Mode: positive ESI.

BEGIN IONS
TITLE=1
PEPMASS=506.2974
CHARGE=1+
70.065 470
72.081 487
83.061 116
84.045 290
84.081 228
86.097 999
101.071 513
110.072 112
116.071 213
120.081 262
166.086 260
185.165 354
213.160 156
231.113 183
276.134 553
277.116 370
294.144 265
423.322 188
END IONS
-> C25H40N5O6+; most likely C25H39N5O6 as [M+H]+. No structure assigned. Class: Polypeptides. Eluted at 144 s.
Fragment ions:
70.065 C4H8N+
72.081 C4H10N+
83.061 C4H7N2+
84.045 C4H6NO+
84.081 C5H10N+
86.097 C5H12N+
101.071 C4H9N2O+
110.072 C5H8N3+
116.071 C5H10NO2+
120.081 C8H10N+
166.086 C9H12NO2+
185.165 C10H21N2O+
213.160 C11H21N2O2+
231.113 C13H15N2O2+
276.134 C14H18N3O3+
277.116 C9H17N4O6+
294.144 C14H20N3O4+
Chance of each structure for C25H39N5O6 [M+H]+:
CCC(C)C(N)C(=O)NC(C(=O)NC(CCC(N)=O)C(=O)NC(Cc1ccccc1)C(=O)O)C(C)C (in silico) 20%
not listed 80%

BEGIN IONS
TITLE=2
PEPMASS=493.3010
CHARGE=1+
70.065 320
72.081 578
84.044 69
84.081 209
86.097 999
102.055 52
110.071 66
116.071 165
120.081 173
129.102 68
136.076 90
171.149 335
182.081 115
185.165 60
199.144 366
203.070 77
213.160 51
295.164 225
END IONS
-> C25H41N4O6+; most likely C25H40N4O6 as [M+H]+. No structure assigned. Eluted at 144 s.
Fragment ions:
70.065 C4H8N+
72.081 C4H10N+
84.044 C4H6NO+
84.081 C5H10N+
86.097 C5H12N+
102.055 C4H8NO2+
110.071 C5H8N3+
116.071 C5H10NO2+
120.081 C8H10N+
129.102 C6H13N2O+
136.076 C8H10NO+
171.149 C9H19N2O+
182.081 C9H12NO3+
185.165 C10H21N2O+
199.144 C10H19N2O2+
203.070 C12H11O3+
213.160 C11H21N2O2+
295.164 C15H23N2O4+
Chance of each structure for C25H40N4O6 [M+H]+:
CCC(C)C(NC(=O)C(NC(=O)C(N)C(C)C)C(C)C)C(=O)NC(Cc1ccc(O)cc1)C(=O)O (in silico) 13%
CC(C)CC(NC(=O)C(NC(=O)C(N)C(C)C)C(C)C)C(=O)NC(Cc1ccc(O)cc1)C(=O)O (in silico) 4%
not listed 83%

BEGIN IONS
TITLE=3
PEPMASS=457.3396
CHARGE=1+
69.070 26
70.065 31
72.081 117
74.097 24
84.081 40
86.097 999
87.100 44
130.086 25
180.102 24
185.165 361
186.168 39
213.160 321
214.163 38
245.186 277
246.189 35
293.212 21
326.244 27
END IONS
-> Composition C23H45N4O5+; not identified further. Eluted at 170 s.
Fragment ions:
72.081 C4H10N+
84.081 C5H10N+
86.097 C5H12N+
185.165 C10H21N2O+
213.160 C11H21N2O2+
245.186 C12H25N2O3+

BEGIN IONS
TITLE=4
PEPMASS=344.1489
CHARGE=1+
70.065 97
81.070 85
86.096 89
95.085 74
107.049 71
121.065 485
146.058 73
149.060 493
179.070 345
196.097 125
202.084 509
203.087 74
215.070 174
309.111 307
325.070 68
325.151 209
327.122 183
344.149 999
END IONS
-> Composition C19H22NO5+; not identified further. Eluted at 180 s.
Fragment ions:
81.070 C6H9+
95.085 C7H11+
107.049 C7H7O+
121.065 C8H9O+
149.060 C9H9O2+
179.070 C10H11O3+
196.097 C10H14NO3+
215.070 C13H11O3+
309.111 C19H17O4+ (loss of H2O + NH3)
327.122 C19H19O5+ (loss of NH3)
344.149 precursor

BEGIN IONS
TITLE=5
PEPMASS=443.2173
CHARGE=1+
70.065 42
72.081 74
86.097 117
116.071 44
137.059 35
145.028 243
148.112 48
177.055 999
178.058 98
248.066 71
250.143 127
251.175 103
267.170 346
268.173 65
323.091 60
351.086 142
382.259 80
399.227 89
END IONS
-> Composition C24H31N2O6+; not identified further. Class: Cinnamic acids and derivatives. Eluted at 180 s.
Fragment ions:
70.065 C4H8N+
72.081 C4H10N+
86.097 C5H12N+
116.071 C5H10NO2+
145.028 C9H5O2+
148.112 C10H14N+
177.055 C10H9O3+
250.143 C14H20NO3+
251.175 C14H23N2O2+
267.170 C14H23N2O3+
399.227 C23H31N2O4+ (loss of CO2)

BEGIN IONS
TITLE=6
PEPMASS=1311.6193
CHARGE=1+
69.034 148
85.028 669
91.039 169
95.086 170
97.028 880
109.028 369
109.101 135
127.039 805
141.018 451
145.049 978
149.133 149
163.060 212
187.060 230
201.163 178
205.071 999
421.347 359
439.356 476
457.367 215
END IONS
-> Composition C61H99O30+; not identified further. Eluted at 183 s.
Fragment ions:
69.034 C4H5O+
85.028 C4H5O2+
91.039 C3H7O3+
95.086 C7H11+
97.028 C5H5O2+
109.028 C6H5O2+
109.101 C8H13+
127.039 C6H7O3+
141.018 C6H5O4+
145.049 C6H9O4+
149.133 C11H17+
163.060 C6H11O5+
187.060 C8H11O5+
201.163 C15H21+
205.071 C8H13O6+
421.347 C30H45O+
439.356 C30H47O2+
457.367 C30H49O3+

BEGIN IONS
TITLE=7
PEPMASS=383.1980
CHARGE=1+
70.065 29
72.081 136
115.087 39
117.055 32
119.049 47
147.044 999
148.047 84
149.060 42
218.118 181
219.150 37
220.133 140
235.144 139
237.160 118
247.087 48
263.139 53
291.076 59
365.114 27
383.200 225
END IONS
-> C22H27N2O4+; most likely C22H26N2O4 as [M+H]+. No structure assigned. Eluted at 185 s.
Fragment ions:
72.081 C4H10N+
119.049 C8H7O+
147.044 C9H7O2+
149.060 C9H9O2+
218.118 C13H16NO2+
220.133 C13H18NO2+
235.144 C13H19N2O2+
237.160 C13H21N2O2+
263.139 C14H19N2O3+
383.200 precursor
Chance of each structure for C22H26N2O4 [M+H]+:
O=C(C=Cc1ccc(O)cc1)NCCCCNC(=O)CCc1ccc(O)cc1 (in silico) 14%
not listed 86%

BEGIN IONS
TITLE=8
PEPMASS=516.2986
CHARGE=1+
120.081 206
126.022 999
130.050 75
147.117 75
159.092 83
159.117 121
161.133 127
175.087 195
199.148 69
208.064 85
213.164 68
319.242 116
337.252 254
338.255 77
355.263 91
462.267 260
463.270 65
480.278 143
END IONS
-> C26H45NO7S, [M+H]+: taurohyocholic acid or an isomer (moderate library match). OC1C(O)C2C3CCC(C(C)CCC(=O)NCCS(=O)(=O)O)C3(C)CCC2C2(C)CCC(O)CC12 Alternative with the same formula: Taurocholic acid (CC(CCC(=O)NCCS(=O)(=O)O)C1CCC2C3C(O)CC4CC(O)CCC4(C)C3CC(O)C12C). Eluted at 187 s.
Fragment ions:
126.022 C2H8NO3S+
147.117 C11H15+
159.117 C12H15+
161.133 C12H17+
199.148 C15H19+
208.064 C7H14NO4S+
213.164 C16H21+
319.242 C24H31+
337.252 C24H33O+
355.263 C24H35O2+
462.267 C26H40NO4S+ (loss of 3 H2O)
480.278 C26H42NO5S+ (loss of 2 H2O)

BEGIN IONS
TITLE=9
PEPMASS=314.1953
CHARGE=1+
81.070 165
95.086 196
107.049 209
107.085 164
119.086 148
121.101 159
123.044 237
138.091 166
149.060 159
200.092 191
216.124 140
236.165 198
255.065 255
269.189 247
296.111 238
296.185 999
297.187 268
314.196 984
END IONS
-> Best ion formula, uncertain: C16H28NO5+. Eluted at 189 s.
Fragment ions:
81.070 C6H9+
95.086 C7H11+
107.049 C7H7O+
107.085 C8H11+
119.086 C9H11+
123.044 C7H7O2+
138.091 C8H12NO+
149.060 C9H9O2+
200.092 C9H14NO4+
216.124 C10H18NO4+ (loss of C6H10O)
236.165 C14H22NO2+ (loss of C2H6O3)
296.185 C16H26NO4+ (loss of H2O)
314.196 precursor

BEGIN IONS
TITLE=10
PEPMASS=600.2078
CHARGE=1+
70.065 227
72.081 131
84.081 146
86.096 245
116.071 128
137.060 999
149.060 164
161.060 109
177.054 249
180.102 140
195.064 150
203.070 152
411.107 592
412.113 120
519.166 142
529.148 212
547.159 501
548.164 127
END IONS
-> Composition C30H34NO12+; not identified further. Eluted at 196 s.
Fragment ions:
137.060 C8H9O2+
149.060 C9H9O2+
161.060 C10H9O2+
177.054 C10H9O3+
180.102 C10H14NO2+
195.064 C10H11O4+
203.070 C12H11O3+
411.107 C22H19O8+
519.166 C29H27O9+ (loss of CH7NO3)
529.148 C30H25O9+ (loss of H9NO3)
547.159 C30H27O10+ (loss of 2 H2O + NH3)

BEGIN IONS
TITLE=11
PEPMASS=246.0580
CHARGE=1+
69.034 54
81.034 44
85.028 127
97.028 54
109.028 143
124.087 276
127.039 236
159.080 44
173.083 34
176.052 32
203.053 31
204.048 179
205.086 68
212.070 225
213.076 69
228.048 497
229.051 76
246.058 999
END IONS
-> C13H12NO2S+; most likely C13H11NO2S as [M+H]+. No structure assigned. Eluted at 198 s.
Fragment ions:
69.034 C4H5O+
81.034 C5H5O+
85.028 C4H5O2+
97.028 C5H5O2+
109.028 C6H5O2+
159.080 C11H11O+ (loss of C2HNOS)
176.052 C10H10NS+ (loss of C3H2O2)
203.053 C12H11OS+ (loss of HNCO)
204.048 C11H10NOS+ (loss of C2H2O)
212.070 C13H10NO2+ (loss of H2S)
228.048 C13H10NOS+ (loss of H2O)
246.058 precursor

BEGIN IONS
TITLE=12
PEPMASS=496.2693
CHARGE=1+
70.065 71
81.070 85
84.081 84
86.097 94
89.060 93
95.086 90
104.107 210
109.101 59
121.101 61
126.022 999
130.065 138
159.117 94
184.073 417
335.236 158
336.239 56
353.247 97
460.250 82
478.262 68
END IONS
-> Level 3: C26H41NO6S | [M+H]+ | CC(CCC(=O)NCCS(=O)(=O)O)C1CCC2C3C=CC4CC(=O)CCC4(C)C3CC(O)C12C or isomer. Eluted at 199 s.
Fragment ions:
70.065 C4H8N+
81.070 C6H9+
86.097 C5H12N+
95.086 C7H11+
109.101 C8H13+
126.022 C2H8NO3S+
159.117 C12H15+
184.073 C9H12O4+•
335.236 C24H31O+
353.247 C24H33O2+
460.250 C26H38NO4S+ (loss of 2 H2O)
478.262 C26H40NO5S+ (loss of H2O)

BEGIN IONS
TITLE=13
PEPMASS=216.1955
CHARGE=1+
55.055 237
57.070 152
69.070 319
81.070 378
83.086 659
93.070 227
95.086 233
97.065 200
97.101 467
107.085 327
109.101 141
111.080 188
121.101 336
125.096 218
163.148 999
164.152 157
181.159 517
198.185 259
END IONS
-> Composition C12H26NO2+; not identified further. Class: Fatty Acyls. Eluted at 205 s.
Fragment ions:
55.055 C4H7+
57.070 C4H9+
69.070 C5H9+
81.070 C6H9+
83.086 C6H11+
93.070 C7H9+
95.086 C7H11+
97.065 C6H9O+
97.101 C7H13+
107.085 C8H11+
109.101 C8H13+
111.080 C7H11O+
163.148 C12H19+ (loss of 2 H2O + NH3)
181.159 C12H21O+ (loss of H2O + NH3)
198.185 C12H24NO+ (loss of H2O)

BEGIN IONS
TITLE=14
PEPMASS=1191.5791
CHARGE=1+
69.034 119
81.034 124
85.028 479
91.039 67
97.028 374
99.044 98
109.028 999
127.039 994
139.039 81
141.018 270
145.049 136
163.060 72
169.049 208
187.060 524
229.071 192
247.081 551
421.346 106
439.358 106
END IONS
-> Composition C57H91O26+; not identified further. Eluted at 206 s.
Fragment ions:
69.034 C4H5O+
81.034 C5H5O+
85.028 C4H5O2+
91.039 C3H7O3+
97.028 C5H5O2+
99.044 C5H7O2+
109.028 C6H5O2+
127.039 C6H7O3+
139.039 C7H7O3+
141.018 C6H5O4+
145.049 C6H9O4+
163.060 C6H11O5+
169.049 C8H9O4+
187.060 C8H11O5+
229.071 C10H13O6+
247.081 C10H15O7+
421.346 C30H45O+
439.358 C30H47O2+

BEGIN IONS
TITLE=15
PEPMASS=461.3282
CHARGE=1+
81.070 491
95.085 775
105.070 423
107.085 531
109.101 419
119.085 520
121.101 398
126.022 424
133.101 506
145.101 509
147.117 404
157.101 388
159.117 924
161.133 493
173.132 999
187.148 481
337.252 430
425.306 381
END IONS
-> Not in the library, but it fragments like 3a,7k-chenodeoxy-cholic-acid (CC(CCC(=O)O)C1CCC2C3C(=O)CC4CC(O)CCC4(C)C3CCC12C) offset by +70.0419 = +C4H6O. Formula C28H44O5, [M+H]+. Treat the relationship as a lead only. Eluted at 213 s.
Fragment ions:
81.070 C6H9+
95.085 C7H11+
105.070 C8H9+
107.085 C8H11+
109.101 C8H13+
119.085 C9H11+
145.101 C11H13+
147.117 C11H15+
157.101 C12H13+
159.117 C12H15+
161.133 C12H17+
173.132 C13H17+
187.148 C14H19+
425.306 C28H41O3+ (loss of 2 H2O)

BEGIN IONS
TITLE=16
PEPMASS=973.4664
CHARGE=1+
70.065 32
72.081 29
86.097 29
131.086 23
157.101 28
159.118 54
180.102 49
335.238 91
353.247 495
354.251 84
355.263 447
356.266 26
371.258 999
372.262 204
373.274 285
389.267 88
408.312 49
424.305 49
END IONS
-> Composition C48H77O16S2+; not identified further. Class: Steroids and steroid derivatives. Another ion of the same compound would help confirm this. Eluted at 216 s.
Fragment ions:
159.118 C12H15+
335.238 C24H31O+
353.247 C24H33O2+
355.263 C24H35O2+
371.258 C24H35O3+
373.274 C24H37O3+
389.267 C24H37O4+

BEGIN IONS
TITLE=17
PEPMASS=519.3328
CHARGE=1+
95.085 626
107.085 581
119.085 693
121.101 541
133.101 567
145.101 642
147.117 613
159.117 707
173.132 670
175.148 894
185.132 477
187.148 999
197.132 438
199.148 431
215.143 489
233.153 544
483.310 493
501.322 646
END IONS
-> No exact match. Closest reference: Arjungenin, CC1(C)CCC2(C(=O)O)CCC3(C)C(=CCC4C5(C)CC(O)C(O)C(C)(CO)C5CCC43C)C2C1O ([M+H-H2O]+ 487.3418), shifted by +31.9898 (+O2). That gives C30H47O7+. Treat the relationship as a lead only. Eluted at 226 s.
Fragment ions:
95.085 C7H11+
119.085 C9H11+
145.101 C11H13+
147.117 C11H15+
159.117 C12H15+
173.132 C13H17+
175.148 C13H19+
185.132 C14H17+
187.148 C14H19+
197.132 C15H17+
199.148 C15H19+
233.153 C15H21O2+
483.310 C30H43O5+ (loss of 2 H2O)
501.322 C30H45O6+ (loss of H2O)

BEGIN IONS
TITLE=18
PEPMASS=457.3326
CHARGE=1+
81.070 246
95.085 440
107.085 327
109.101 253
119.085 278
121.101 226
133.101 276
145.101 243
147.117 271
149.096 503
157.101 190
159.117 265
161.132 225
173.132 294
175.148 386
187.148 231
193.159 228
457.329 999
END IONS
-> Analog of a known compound (CC(C(O)C=CC(C)(C)O)C1CCC2(C)C3C(=O)C=C4C(CCC(O)C4(C)C)C3(C)CCC12C); mass difference -16.0313, -CH4. Likely C29H44O4, observed as [M+H]+. The link is tentative. Eluted at 229 s.
Fragment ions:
81.070 C6H9+
95.085 C7H11+
107.085 C8H11+
109.101 C8H13+
119.085 C9H11+
145.101 C11H13+
147.117 C11H15+
149.096 C10H13O+
157.101 C12H13+
159.117 C12H15+
161.132 C12H17+
173.132 C13H17+
175.148 C13H19+
187.148 C14H19+
193.159 C13H21O+
457.329 precursor

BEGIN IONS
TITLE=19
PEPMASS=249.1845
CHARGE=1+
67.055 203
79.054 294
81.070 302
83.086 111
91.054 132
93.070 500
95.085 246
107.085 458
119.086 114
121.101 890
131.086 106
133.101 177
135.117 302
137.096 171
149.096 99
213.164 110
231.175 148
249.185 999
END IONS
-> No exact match. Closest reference: FA 18:3;O ([M+H-H2O]+ 277.2162), shifted by -28.0313 (-C2H4). Ion formula C16H25O2+. The link is tentative. Eluted at 230 s.
Fragment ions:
67.055 C5H7+
79.054 C6H7+
81.070 C6H9+
83.086 C6H11+
91.054 C7H7+
93.070 C7H9+
95.085 C7H11+
107.085 C8H11+
119.086 C9H11+
131.086 C10H11+
135.117 C10H15+
137.096 C9H13O+
149.096 C10H13O+
213.164 C16H21+ (loss of 2 H2O)
231.175 C16H23O+ (loss of H2O)
249.185 precursor

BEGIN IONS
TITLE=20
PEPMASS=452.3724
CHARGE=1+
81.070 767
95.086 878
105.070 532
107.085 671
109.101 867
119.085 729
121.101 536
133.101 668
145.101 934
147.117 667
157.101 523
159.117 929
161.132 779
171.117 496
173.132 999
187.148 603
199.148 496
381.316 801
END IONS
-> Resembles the [M+NH4]+ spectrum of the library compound (CCC1C(O)C2C(CC(O)C3(C)C(C(C)CC(C)C(=O)O)CCC23)C2(C)CCC(O)CC12, m/z 468.3684); the precursor differs by -O. So [M+NH4]+ of C27H46O4. Suggests one oxygen fewer (a deoxy form). Treat the relationship as a lead only. Eluted at 231 s.
Fragment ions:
81.070 C6H9+
95.086 C7H11+
105.070 C8H9+
107.085 C8H11+
109.101 C8H13+
119.085 C9H11+
145.101 C11H13+
147.117 C11H15+
157.101 C12H13+
159.117 C12H15+
161.132 C12H17+
171.117 C13H15+
173.132 C13H17+
187.148 C14H19+
199.148 C15H19+
381.316 C27H41O+ (loss of H9NO3)

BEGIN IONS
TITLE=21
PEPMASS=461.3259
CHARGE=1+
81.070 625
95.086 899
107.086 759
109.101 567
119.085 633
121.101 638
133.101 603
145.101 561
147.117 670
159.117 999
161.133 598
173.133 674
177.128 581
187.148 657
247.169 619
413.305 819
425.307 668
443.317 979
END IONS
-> Composition C28H45O5+; not identified further. Eluted at 235 s.
Fragment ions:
81.070 C6H9+
95.086 C7H11+
107.086 C8H11+
109.101 C8H13+
119.085 C9H11+
145.101 C11H13+
147.117 C11H15+
159.117 C12H15+
161.133 C12H17+
173.133 C13H17+
177.128 C12H17O+
187.148 C14H19+
247.169 C16H23O2+
413.305 C27H41O3+ (loss of CH4O2)
425.307 C28H41O3+ (loss of 2 H2O)
443.317 C28H43O4+ (loss of H2O)

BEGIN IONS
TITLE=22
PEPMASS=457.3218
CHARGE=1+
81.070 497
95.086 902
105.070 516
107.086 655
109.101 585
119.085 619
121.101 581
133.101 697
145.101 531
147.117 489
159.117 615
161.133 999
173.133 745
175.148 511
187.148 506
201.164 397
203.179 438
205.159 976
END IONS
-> Best formula C31H40N2O as [M+H]+; not identified further. Eluted at 241 s.
Fragment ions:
81.070 C6H9+
95.086 C7H11+
105.070 C8H9+
107.086 C8H11+
109.101 C8H13+
119.085 C9H11+
145.101 C11H13+
147.117 C11H15+
159.117 C12H15+
161.133 C12H17+
173.133 C13H17+
175.148 C13H19+
187.148 C14H19+
201.164 C15H21+
203.179 C15H23+
205.159 C14H21O+

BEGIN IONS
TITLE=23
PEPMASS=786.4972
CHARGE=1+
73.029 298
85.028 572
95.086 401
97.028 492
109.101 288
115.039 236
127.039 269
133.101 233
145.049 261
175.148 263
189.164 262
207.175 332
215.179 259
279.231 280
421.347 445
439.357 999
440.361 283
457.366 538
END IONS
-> C41H72NO13+; most likely C41H68O13 as [M+NH4]+. No structure assigned. Class: Prenol lipids. Eluted at 249 s.
Fragment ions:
73.029 C3H5O2+
85.028 C4H5O2+
95.086 C7H11+
97.028 C5H5O2+
109.101 C8H13+
115.039 C5H7O3+
127.039 C6H7O3+
145.049 C6H9O4+
175.148 C13H19+
189.164 C14H21+
207.175 C14H23O+
215.179 C16H23+
279.231 C18H31O2+
421.347 C30H45O+
439.357 C30H47O2+
457.366 C30H49O3+

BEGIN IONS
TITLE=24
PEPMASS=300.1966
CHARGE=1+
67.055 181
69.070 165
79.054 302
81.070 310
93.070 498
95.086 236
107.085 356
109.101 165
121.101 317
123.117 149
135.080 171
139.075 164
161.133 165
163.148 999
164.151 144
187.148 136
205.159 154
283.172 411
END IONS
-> Composition C16H30NO2S+; not identified further. Eluted at 252 s.
Fragment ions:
67.055 C5H7+
69.070 C5H9+
79.054 C6H7+
81.070 C6H9+
93.070 C7H9+
95.086 C7H11+
107.085 C8H11+
109.101 C8H13+
123.117 C9H15+
135.080 C9H11O+
139.075 C8H11O2+
161.133 C12H17+
163.148 C12H19+
187.148 C14H19+
205.159 C14H21O+ (loss of C2H9NOS)
283.172 C16H27O2S+ (loss of NH3)

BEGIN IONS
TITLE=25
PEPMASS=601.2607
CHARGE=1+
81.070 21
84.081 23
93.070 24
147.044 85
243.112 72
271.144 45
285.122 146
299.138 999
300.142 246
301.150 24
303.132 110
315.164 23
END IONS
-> Composition C33H37N4O7+; not identified further. Class: Tetrapyrroles and derivatives. Eluted at 253 s.
Fragment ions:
147.044 C9H7O2+
243.112 C14H15N2O2+
271.144 C16H19N2O2+
285.122 C16H17N2O3+
299.138 C17H19N2O3+
303.132 C16H19N2O4+

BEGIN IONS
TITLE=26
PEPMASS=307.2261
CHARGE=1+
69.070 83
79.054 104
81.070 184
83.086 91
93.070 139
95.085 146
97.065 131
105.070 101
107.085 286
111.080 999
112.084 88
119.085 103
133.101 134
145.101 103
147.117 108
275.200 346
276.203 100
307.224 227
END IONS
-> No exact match. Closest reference: FA 18:2;O3 ([M+H-2H2O]+ 293.2111), shifted by +14.0157 (+CH2). Ion formula C19H31O3+. Probably one more CH2 (methylated form or homolog); the site is not known. Treat the relationship as a lead only. Eluted at 256 s.
Fragment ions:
69.070 C5H9+
79.054 C6H7+
81.070 C6H9+
83.086 C6H11+
93.070 C7H9+
95.085 C7H11+
97.065 C6H9O+
105.070 C8H9+
107.085 C8H11+
111.080 C7H11O+
119.085 C9H11+
145.101 C11H13+
147.117 C11H15+
275.200 C18H27O2+ (loss of CH4O)
307.224 precursor

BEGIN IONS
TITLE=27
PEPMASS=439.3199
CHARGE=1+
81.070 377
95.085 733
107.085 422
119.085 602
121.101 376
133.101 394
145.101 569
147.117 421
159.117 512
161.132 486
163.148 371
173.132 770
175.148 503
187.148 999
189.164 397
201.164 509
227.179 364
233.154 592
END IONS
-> Composition C29H43O3+; not identified further. Eluted at 257 s.
Fragment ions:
81.070 C6H9+
95.085 C7H11+
107.085 C8H11+
119.085 C9H11+
145.101 C11H13+
147.117 C11H15+
159.117 C12H15+
161.132 C12H17+
163.148 C12H19+
173.132 C13H17+
175.148 C13H19+
187.148 C14H19+
189.164 C14H21+
201.164 C15H21+
227.179 C17H23+
233.154 C15H21O2+

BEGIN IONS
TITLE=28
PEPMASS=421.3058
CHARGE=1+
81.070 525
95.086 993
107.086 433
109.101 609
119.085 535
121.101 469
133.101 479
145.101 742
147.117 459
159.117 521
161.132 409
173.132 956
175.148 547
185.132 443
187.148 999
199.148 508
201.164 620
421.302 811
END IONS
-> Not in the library, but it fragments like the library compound (CC12CCC(O)CC1=CCC1C2CCC2(C)C1CCC2N1CC(O)CC1C(=O)O) offset by +17.0265 = +H3N. That gives C24H41N2O4+. The scaffold is a hypothesis. Eluted at 261 s.
Fragment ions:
81.070 C6H9+
95.086 C7H11+
107.086 C8H11+
109.101 C8H13+
119.085 C9H11+
145.101 C11H13+
147.117 C11H15+
159.117 C12H15+
161.132 C12H17+
173.132 C13H17+
175.148 C13H19+
185.132 C14H17+
187.148 C14H19+
199.148 C15H19+
421.302 precursor

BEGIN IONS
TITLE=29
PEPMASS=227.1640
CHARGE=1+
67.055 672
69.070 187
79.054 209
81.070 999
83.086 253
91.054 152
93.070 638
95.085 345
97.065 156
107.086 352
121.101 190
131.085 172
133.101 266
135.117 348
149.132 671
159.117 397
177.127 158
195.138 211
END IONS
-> Composition C13H23O3+; not identified further. Class: Fatty Acyls. Eluted at 269 s.
Fragment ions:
67.055 C5H7+
69.070 C5H9+
79.054 C6H7+
81.070 C6H9+
83.086 C6H11+
91.054 C7H7+
93.070 C7H9+
95.085 C7H11+
97.065 C6H9O+
107.086 C8H11+
131.085 C10H11+ (loss of C3H12O3)
135.117 C10H15+ (loss of C3H8O3)
149.132 C11H17+ (loss of C2H6O3)
159.117 C12H15+ (loss of CH8O3)
177.127 C12H17O+ (loss of CH6O2)
195.138 C12H19O2+ (loss of CH4O)

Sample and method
Organism: Mus musculus
Mass spectrometer: Q Exactive
Preparation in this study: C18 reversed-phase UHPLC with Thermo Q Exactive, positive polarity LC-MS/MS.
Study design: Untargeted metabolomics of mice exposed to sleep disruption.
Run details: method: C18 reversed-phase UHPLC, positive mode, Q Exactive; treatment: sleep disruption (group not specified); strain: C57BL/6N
Study: ONR MouseStudy
Keywords: Sleep disruption
MassIVE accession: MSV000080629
